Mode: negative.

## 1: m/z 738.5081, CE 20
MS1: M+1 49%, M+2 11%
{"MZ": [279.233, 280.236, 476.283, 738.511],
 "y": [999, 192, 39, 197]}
Level 3: PE 18:2_18:2 | C41H74NO8P | [M-H]-. Retention time: 242 s.

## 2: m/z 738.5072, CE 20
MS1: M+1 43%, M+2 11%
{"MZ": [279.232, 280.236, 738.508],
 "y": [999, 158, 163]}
Level 3: PE 18:2_18:2 | C41H74NO8P | [M-H]-. Retention time: 243 s.

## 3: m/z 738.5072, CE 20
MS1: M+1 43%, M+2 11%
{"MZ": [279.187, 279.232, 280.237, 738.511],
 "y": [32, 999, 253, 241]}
Level 3: PE 18:2_18:2 | C41H74NO8P | [M-H]-. Retention time: 243 s.

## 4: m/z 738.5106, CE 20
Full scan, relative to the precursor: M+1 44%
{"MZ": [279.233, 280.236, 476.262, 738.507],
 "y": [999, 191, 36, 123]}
C41H73NO8P-; most likely C41H74NO8P as [M-H]-. No structure assigned. Class: Glycerophospholipids. Retention time: 244 s.

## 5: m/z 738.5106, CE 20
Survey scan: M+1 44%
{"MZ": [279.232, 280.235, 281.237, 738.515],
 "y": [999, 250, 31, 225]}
C41H73NO8P-; most likely C41H74NO8P as [M-H]-. No structure assigned. Class: Glycerophospholipids. Retention time: 244 s.

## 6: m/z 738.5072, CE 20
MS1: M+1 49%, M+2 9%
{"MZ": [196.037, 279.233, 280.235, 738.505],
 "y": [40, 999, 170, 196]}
[M-H]- of PE 18:2_18:2, C41H74NO8P (rule-based lipid annotation). Retention time: 245 s.

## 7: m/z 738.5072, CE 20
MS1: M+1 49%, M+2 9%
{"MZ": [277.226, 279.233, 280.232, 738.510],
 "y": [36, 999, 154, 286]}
C41H73NO8P-; most likely C41H74NO8P as [M-H]-. No structure assigned. Class: Glycerophospholipids. Retention time: 245 s.

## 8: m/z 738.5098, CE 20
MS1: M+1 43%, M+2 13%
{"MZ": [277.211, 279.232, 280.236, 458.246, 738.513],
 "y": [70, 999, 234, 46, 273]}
C41H73NO8P-; most likely C41H74NO8P as [M-H]-. No structure assigned. Class: Glycerophospholipids. Retention time: 246 s.

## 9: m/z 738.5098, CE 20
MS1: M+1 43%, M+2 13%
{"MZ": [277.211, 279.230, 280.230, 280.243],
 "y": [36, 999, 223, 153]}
C41H73NO8P-; most likely C41H74NO8P as [M-H]-. No structure assigned. Class: Glycerophospholipids. Retention time: 246 s.

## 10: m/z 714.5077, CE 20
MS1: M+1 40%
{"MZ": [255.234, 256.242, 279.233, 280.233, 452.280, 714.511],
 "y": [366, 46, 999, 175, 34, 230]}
C39H73NO8P-; most likely C39H74NO8P as [M-H]-. No structure assigned. Class: Glycerophospholipids. Retention time: 251 s.

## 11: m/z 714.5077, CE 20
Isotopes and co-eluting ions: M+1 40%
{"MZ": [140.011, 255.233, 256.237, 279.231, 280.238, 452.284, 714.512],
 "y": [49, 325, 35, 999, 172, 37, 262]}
Fragments are those of a phosphatidylethanolamine. Mass fits PE 16:0_18:2, C39H74NO8P, as [M-H]-. Retention time: 251 s.

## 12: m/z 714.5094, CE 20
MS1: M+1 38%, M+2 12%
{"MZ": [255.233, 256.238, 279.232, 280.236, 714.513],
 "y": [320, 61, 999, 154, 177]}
Level 3: PE 16:0_18:2 | C39H74NO8P | [M-H]-. Retention time: 251 s.

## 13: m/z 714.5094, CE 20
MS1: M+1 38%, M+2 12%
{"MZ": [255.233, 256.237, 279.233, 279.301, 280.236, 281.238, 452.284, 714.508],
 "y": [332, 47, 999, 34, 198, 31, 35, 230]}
Lipid: PE 16:0_18:2 (C39H74NO8P, [M-H]-). Retention time: 252 s.

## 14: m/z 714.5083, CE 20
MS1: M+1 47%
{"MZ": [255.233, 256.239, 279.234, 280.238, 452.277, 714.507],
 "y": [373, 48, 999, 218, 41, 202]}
C39H73NO8P-; most likely C39H74NO8P as [M-H]-. No structure assigned. Class: Glycerophospholipids. Retention time: 252 s.

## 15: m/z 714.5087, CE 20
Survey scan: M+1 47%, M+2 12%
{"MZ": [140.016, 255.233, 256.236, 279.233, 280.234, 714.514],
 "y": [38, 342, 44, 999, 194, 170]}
Level 3: PE 16:0_18:2 | C39H74NO8P | [M-H]-. Retention time: 253 s.

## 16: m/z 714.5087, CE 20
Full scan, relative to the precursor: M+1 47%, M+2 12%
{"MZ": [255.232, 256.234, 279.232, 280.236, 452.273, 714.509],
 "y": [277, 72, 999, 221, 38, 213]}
C39H73NO8P-; most likely C39H74NO8P as [M-H]-. No structure assigned. Class: Glycerophospholipids. Retention time: 253 s.

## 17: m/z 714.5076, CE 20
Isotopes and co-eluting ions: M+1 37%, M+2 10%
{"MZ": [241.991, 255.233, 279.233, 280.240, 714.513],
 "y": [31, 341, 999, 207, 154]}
Lipid: PE 16:0_18:2 (C39H74NO8P, [M-H]-). Retention time: 254 s.

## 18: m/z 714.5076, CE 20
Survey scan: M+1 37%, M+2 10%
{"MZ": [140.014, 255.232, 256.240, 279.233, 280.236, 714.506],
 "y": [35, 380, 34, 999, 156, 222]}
C39H73NO8P-; most likely C39H74NO8P as [M-H]-. No structure assigned. Class: Glycerophospholipids. Retention time: 254 s.

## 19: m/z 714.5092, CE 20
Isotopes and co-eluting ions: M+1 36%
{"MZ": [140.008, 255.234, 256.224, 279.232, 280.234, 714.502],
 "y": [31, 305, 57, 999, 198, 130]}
C39H73NO8P-; most likely C39H74NO8P as [M-H]-. No structure assigned. Class: Glycerophospholipids. Retention time: 255 s.

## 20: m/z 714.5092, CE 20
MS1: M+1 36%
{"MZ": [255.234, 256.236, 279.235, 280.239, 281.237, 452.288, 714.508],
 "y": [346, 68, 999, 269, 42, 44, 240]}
Lipid: PE 16:0_18:2 (C39H74NO8P, [M-H]-). Retention time: 255 s.

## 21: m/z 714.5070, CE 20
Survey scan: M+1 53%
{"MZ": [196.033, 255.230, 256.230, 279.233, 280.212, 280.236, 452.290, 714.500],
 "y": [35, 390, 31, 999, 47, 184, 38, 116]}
C39H73NO8P-; most likely C39H74NO8P as [M-H]-. No structure assigned. Class: Glycerophospholipids. Retention time: 256 s.

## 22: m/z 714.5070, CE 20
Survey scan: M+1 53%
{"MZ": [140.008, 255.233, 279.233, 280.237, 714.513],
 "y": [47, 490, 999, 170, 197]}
C39H73NO8P-; most likely C39H74NO8P as [M-H]-. No structure assigned. Class: Glycerophospholipids. Retention time: 256 s.

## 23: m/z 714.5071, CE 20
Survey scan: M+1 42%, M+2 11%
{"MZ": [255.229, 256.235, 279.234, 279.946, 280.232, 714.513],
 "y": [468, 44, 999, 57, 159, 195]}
C39H73NO8P-; most likely C39H74NO8P as [M-H]-. No structure assigned. Class: Glycerophospholipids. Retention time: 256 s.

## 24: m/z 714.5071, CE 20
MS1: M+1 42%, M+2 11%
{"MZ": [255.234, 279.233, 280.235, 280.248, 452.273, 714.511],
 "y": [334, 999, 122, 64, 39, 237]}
C39H73NO8P-; most likely C39H74NO8P as [M-H]-. No structure assigned. Class: Glycerophospholipids. Retention time: 257 s.

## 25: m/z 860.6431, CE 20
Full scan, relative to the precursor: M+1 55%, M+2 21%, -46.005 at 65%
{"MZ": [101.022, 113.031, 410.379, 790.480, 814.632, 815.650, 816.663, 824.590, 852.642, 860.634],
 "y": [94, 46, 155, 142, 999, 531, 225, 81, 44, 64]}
Composition C47H90NO12-; not identified further. Class: Sphingolipids. Retention time: 288 s.

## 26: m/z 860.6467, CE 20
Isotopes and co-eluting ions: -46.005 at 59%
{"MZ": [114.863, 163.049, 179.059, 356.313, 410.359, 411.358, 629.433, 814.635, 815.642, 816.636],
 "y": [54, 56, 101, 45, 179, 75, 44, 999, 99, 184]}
Composition C47H90NO12-; not identified further. Class: Sphingolipids. Retention time: 289 s.

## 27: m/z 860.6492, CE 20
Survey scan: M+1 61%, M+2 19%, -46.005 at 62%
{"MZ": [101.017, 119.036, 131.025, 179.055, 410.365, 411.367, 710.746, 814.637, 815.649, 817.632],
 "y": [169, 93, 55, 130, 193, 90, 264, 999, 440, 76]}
Composition C47H90NO12-; not identified further. Class: Sphingolipids. Retention time: 290 s.

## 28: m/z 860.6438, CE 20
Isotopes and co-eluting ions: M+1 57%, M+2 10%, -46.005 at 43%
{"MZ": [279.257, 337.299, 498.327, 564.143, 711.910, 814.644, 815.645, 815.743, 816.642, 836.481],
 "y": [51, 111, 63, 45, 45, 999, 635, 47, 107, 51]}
Composition C47H90NO12-; not identified further. Class: Sphingolipids. Retention time: 291 s.

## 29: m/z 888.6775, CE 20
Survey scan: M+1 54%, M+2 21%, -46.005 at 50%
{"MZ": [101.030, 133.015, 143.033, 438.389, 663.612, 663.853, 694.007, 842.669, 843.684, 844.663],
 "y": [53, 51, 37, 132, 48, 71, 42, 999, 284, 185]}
Composition C49H94NO12-; not identified further. Class: Sphingolipids. Retention time: 316 s.

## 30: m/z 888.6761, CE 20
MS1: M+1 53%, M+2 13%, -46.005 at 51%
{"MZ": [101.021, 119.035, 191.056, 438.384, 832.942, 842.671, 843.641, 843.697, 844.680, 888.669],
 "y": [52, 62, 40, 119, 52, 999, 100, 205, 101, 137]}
Composition C49H94NO12-; not identified further. Class: Sphingolipids. Retention time: 317 s.

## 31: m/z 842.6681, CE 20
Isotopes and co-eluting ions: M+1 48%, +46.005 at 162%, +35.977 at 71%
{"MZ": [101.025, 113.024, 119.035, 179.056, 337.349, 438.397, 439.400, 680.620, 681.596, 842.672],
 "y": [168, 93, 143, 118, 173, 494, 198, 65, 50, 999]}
[M-H]- of HexCer 42:1;O4, C48H93NO10. Retention time: 318 s.

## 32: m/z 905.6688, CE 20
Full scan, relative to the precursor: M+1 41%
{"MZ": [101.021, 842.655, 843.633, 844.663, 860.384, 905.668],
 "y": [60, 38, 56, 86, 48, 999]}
Not annotated. Retention time: 318 s.

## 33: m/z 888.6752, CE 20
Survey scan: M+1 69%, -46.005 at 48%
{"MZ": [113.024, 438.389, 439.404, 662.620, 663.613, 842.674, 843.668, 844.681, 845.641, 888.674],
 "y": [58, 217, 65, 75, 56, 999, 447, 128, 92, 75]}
Composition C49H94NO12-; not identified further. Class: Sphingolipids. Retention time: 318 s.

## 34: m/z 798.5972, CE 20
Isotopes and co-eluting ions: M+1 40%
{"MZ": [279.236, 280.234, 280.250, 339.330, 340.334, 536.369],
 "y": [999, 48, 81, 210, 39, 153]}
C45H85NO8P-; most likely C45H86NO8P as [M-H]-. No structure assigned. Class: Glycerophospholipids. Retention time: 332 s.

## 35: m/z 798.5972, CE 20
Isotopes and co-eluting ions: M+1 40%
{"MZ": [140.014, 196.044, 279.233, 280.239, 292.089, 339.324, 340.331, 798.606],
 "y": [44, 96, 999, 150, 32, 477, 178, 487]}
[M-H]- of PE 18:2_22:0, C45H86NO8P (rule-based lipid annotation). Double-bond positions are not determined. Retention time: 332 s.

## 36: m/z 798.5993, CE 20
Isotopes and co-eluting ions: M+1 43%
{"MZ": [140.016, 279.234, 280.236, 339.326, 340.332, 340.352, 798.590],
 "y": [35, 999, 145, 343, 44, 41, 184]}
C45H85NO8P-; most likely C45H86NO8P as [M-H]-. No structure assigned. Class: Glycerophospholipids. Retention time: 332 s.

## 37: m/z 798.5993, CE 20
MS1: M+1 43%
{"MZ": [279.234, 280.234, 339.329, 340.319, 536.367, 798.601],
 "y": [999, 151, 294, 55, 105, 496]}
C45H85NO8P-; most likely C45H86NO8P as [M-H]-. No structure assigned. Class: Glycerophospholipids. Retention time: 332 s.

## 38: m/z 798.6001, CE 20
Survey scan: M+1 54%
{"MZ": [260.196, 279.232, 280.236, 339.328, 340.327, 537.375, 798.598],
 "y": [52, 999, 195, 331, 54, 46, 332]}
C45H85NO8P-; most likely C45H86NO8P as [M-H]-. No structure assigned. Class: Glycerophospholipids. Retention time: 333 s.

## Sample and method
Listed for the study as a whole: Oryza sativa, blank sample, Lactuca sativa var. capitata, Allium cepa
Mass spectrometer: Waters Xevo G2 Q-Tof
Sample metadata: organism: Malus domestica; tissue: fruit storage parenchyma(fruit flesh)
Project: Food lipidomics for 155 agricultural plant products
